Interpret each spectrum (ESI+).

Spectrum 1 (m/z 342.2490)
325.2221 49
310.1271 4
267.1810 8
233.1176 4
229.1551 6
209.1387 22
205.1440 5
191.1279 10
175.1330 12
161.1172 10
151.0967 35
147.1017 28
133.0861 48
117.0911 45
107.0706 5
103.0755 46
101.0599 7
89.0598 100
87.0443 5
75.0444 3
Likely formula C15H32O7 ([M+NH4]+, ion C15H36NO7+). Likely class: Organooxygen compounds. Estimated probability 0.96. tR 269 s.
Annotated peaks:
  325.2221 = C15H33O7+
  267.1810 = C12H27O6+
  209.1387 = C9H21O5+
  175.1330 = C9H19O3+
  161.1172 = C8H17O3+
  151.0967 = C6H15O4+
  147.1017 = C7H15O3+
  133.0861 = C6H13O3+
  117.0911 = C6H13O2+
  107.0706 = C4H11O3+
  103.0755 = C5H11O2+
  101.0599 = C5H9O2+
  89.0598 = C4H9O2+
  87.0443 = C4H7O2+
Possible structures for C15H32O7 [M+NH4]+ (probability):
  OCCCOCCCOCCCOCCOCCOCCO (in silico): 0.06
  CC(O)COC(C)COC(C)COCCOCCOCCO (in silico): 0.04
  CC(CO)OCC(C)OCC(C)OCCOCCOCCO (in silico): 0.04
  not listed: 0.86

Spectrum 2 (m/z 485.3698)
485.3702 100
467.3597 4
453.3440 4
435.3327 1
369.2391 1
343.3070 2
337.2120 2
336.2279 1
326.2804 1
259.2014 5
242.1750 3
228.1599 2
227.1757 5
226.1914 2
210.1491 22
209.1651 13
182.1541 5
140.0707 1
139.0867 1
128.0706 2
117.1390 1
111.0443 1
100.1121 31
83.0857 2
Likely formula C25H48N4O5 ([M+H]+, ion C25H49N4O5+). Estimated probability 1.00. tR 275 s.
Annotated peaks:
  485.3702 = C25H49N4O5+ (precursor)
  467.3597 = C25H47N4O4+
  453.3440 = C24H45N4O4+
  435.3327 = C24H43N4O3+
  369.2391 = C19H33N2O5+
  343.3070 = C18H39N4O2+
  326.2804 = C18H36N3O2+
  259.2014 = C13H27N2O3+
  242.1750 = C13H24NO3+
  228.1599 = C12H22NO3+
  227.1757 = C12H23N2O2+
  226.1914 = C12H24N3O+
  210.1491 = C12H20NO2+
  209.1651 = C12H21N2O+
  182.1541 = C11H20NO+
  128.0706 = C6H10NO2+
  111.0443 = C6H7O2+
  100.1121 = C6H14N+
  83.0857 = C6H11+

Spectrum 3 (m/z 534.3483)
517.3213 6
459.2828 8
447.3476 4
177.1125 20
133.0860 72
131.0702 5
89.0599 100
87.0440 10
Likely formula C23H48O12 ([M+NH4]+, ion C23H52NO12+). Likely class: Organooxygen compounds. Estimated probability 0.99. tR 276 s.
Annotated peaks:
  517.3213 = C23H49O12+
  177.1125 = C8H17O4+
  133.0860 = C6H13O3+
  131.0702 = C6H11O3+
  89.0599 = C4H9O2+
  87.0440 = C4H7O2+
Possible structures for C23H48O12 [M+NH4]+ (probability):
  CC(O)COCCOCCOCCOCCOCCOCCOCCOCCOCCOCCO: 0.30
  COCCOCCOCCOCCOCCOCCOCCOCCOCCOCCOCCO: 0.28
  OCCCOCCOCCOCCOCCOCCOCCOCCOCCOCCOCCO: 0.12
  CC(CO)OCCOCCOCCOCCOCCOCCOCCOCCOCCOCCO (in silico): 0.03
  not listed: 0.27

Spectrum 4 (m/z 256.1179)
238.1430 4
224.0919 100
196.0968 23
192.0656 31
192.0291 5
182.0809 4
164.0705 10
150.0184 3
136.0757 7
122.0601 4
Likely formula C12H17NO5 ([M+H]+, ion C12H18NO5+). Estimated probability 0.94. tR 283 s.
Annotated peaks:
  224.0919 = C11H14NO4+
  196.0968 = C10H14NO3+
  192.0656 = C10H10NO3+
  182.0809 = C9H12NO3+
  164.0705 = C9H10NO2+
  136.0757 = C8H10NO+
Possible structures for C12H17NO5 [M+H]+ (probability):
  COC(=O)CCC1(C)C=C(CC(=O)OC)NC1=O: 0.08
  COC(=O)C=C1CNC(=O)C1(C)CCC(=O)OC: 0.06
  COC(=O)CCC1C(=O)NC2(C)OC(=O)CC12C: 0.04
  not listed: 0.82

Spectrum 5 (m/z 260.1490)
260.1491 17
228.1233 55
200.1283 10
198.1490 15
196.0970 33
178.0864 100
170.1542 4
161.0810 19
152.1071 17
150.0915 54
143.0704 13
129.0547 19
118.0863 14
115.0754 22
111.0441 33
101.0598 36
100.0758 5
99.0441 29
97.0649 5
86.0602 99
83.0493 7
Likely formula C12H21NO5 ([M+H]+, ion C12H22NO5+). Estimated probability 0.98. tR 284 s.
Annotated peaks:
  260.1491 = C12H22NO5+ (precursor)
  228.1233 = C11H18NO4+
  200.1283 = C10H18NO3+
  198.1490 = C11H20NO2+
  196.0970 = C10H14NO3+
  178.0864 = C10H12NO2+
  170.1542 = C10H20NO+
  161.0810 = C7H13O4+
  152.1071 = C9H14NO+
  150.0915 = C9H12NO+
  143.0704 = C7H11O3+
  129.0547 = C6H9O3+
  118.0863 = C5H12NO2+
  115.0754 = C6H11O2+
  111.0441 = C6H7O2+
  101.0598 = C5H9O2+
  100.0758 = C5H10NO+
  99.0441 = C5H7O2+
  97.0649 = C6H9O+
  86.0602 = C4H8NO+
  83.0493 = C5H7O+

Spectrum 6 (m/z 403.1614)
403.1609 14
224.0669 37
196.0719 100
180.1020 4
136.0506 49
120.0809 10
Likely formula C19H22N4O6 ([M+H]+, ion C19H23N4O6+). Likely class: Carboxylic acids and derivatives. Estimated probability 0.99. tR 284 s.
Annotated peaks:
  403.1609 = C19H23N4O6+ (precursor)
  224.0669 = C9H10N3O4+
  196.0719 = C8H10N3O3+
  180.1020 = C10H14NO2+
  136.0506 = C6H6N3O+
  120.0809 = C8H10N+
Possible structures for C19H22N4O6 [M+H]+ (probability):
  COC(=O)C(=O)NC(Cc1cnc[nH]1)C(=O)NC(Cc1ccccc1)C(=O)OC (in silico): 0.21
  not listed: 0.79

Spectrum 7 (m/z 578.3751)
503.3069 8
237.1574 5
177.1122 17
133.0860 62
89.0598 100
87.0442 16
Likely formula C25H52O13 ([M+NH4]+, ion C25H56NO13+). Likely class: Organooxygen compounds. Estimated probability 0.99. tR 285 s.
Annotated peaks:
  503.3069 = C22H47O12+
  177.1122 = C8H17O4+
  133.0860 = C6H13O3+
  89.0598 = C4H9O2+
  87.0442 = C4H7O2+
Possible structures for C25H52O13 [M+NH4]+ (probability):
  COCCOCCOCCOCCOCCOCCOCCOCCOCCOCCOCCOCCO: 0.30
  CC(O)COCCOCCOCCOCCOCCOCCOCCOCCOCCOCCOCCO: 0.13
  OCCCOCCOCCOCCOCCOCCOCCOCCOCCOCCOCCOCCO (in silico): 0.04
  not listed: 0.53

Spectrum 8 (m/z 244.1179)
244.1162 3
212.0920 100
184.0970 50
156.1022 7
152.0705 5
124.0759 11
Ion formula C11H18NO5+; adduct and structure open. Likely class: Carboxylic acids and derivatives. Estimated probability 1.00. tR 286 s.
Annotated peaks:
  244.1162 = C11H18NO5+ (precursor)
  212.0920 = C10H14NO4+
  184.0970 = C9H14NO3+
  156.1022 = C8H14NO2+
  152.0705 = C8H10NO2+
  124.0759 = C7H10NO+

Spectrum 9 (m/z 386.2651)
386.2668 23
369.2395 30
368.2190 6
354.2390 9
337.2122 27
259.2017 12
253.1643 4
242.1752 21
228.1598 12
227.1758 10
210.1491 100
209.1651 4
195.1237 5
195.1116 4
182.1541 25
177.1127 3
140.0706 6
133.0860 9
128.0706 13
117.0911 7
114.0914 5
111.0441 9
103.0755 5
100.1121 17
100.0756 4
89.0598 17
Likely formula C19H35N3O5 ([M+H]+, ion C19H36N3O5+). Estimated probability 0.91. tR 286 s.
Annotated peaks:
  386.2668 = C19H36N3O5+ (precursor)
  369.2395 = C19H33N2O5+
  354.2390 = C18H32N3O4+
  337.2122 = C18H29N2O4+
  259.2017 = C13H27N2O3+
  242.1752 = C13H24NO3+
  228.1598 = C12H22NO3+
  227.1758 = C12H23N2O2+
  210.1491 = C12H20NO2+
  195.1237 = C8H19O5+
  182.1541 = C11H20NO+
  140.0706 = C7H10NO2+
  128.0706 = C6H10NO2+
  117.0911 = C6H13O2+
  114.0914 = C6H12NO+
  111.0441 = C6H7O2+
  103.0755 = C5H11O2+
  100.1121 = C6H14N+
  100.0756 = C5H10NO+

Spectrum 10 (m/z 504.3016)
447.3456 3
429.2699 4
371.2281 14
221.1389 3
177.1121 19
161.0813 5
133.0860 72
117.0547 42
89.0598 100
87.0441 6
Likely formula C21H42O12 ([M+NH4]+, ion C21H46NO12+). Likely class: Carboxylic acids and derivatives. Estimated probability 0.96. tR 287 s.
Annotated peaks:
  371.2281 = C16H35O9+
  177.1121 = C8H17O4+
  161.0813 = C7H13O4+
  133.0860 = C6H13O3+
  117.0547 = C5H9O3+
  89.0598 = C4H9O2+
  87.0441 = C4H7O2+
Possible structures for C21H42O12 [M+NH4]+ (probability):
  O=C(O)CCOCCOCCOCCOCCOCCOCCOCCOCCOCCO: 0.15
  COC(=O)COCCOCCOCCOCCOCCOCCOCCOCCOCCO: 0.07
  not listed: 0.78

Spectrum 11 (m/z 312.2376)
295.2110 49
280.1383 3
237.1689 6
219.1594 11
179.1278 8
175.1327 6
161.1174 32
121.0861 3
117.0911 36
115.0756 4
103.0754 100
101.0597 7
Likely formula C14H30O6 ([M+NH4]+, ion C14H34NO6+). Likely class: Organooxygen compounds. Estimated probability 0.99. tR 288 s.
Annotated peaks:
  295.2110 = C14H31O6+
  237.1689 = C11H25O5+
  219.1594 = C11H23O4+
  179.1278 = C8H19O4+
  161.1174 = C8H17O3+
  117.0911 = C6H13O2+
  103.0754 = C5H11O2+
  101.0597 = C5H9O2+
Possible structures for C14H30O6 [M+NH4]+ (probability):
  OCCCOCCCOCCCOCCOCCCO (in silico): 0.10
  OCCCOCCCOCCCOCCCOCCO (in silico): 0.03
  not listed: 0.87

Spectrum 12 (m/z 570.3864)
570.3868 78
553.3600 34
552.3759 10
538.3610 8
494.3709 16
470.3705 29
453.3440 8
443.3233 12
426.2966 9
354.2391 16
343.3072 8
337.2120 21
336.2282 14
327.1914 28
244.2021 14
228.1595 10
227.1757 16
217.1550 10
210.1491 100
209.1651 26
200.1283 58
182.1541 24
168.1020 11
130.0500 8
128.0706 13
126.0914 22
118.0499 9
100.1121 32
Likely formula C28H51N5O7 ([M+H]+, ion C28H52N5O7+). Estimated probability 0.97. tR 290 s.
Annotated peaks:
  570.3868 = C28H52N5O7+ (precursor)
  553.3600 = C28H49N4O7+
  552.3759 = C28H50N5O6+
  538.3610 = C27H48N5O6+
  494.3709 = C26H48N5O4+
  470.3705 = C24H48N5O4+
  453.3440 = C24H45N4O4+
  443.3233 = C22H43N4O5+
  426.2966 = C22H40N3O5+
  354.2391 = C18H32N3O4+
  343.3072 = C18H39N4O2+
  337.2120 = C18H29N2O4+
  336.2282 = C18H30N3O3+
  327.1914 = C16H27N2O5+
  244.2021 = C12H26N3O2+
  228.1595 = C12H22NO3+
  227.1757 = C12H23N2O2+
  217.1550 = C10H21N2O3+
  210.1491 = C12H20NO2+
  209.1651 = C12H21N2O+
  200.1283 = C10H18NO3+
  182.1541 = C11H20NO+
  168.1020 = C9H14NO2+
  130.0500 = C5H8NO3+
  128.0706 = C6H10NO2+
  126.0914 = C7H12NO+
  118.0499 = C4H8NO3+
  100.1121 = C6H14N+

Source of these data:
Sample origin: Pseudo-nitzschia delicatissima
Acquired on: Q-Exactive
Study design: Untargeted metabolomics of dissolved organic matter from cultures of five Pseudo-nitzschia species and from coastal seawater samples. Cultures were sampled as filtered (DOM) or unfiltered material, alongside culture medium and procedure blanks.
Extract: unfiltered
Material: culture dissolved organic matter
Project: Pseudonitzschia Metabolomes
Tags: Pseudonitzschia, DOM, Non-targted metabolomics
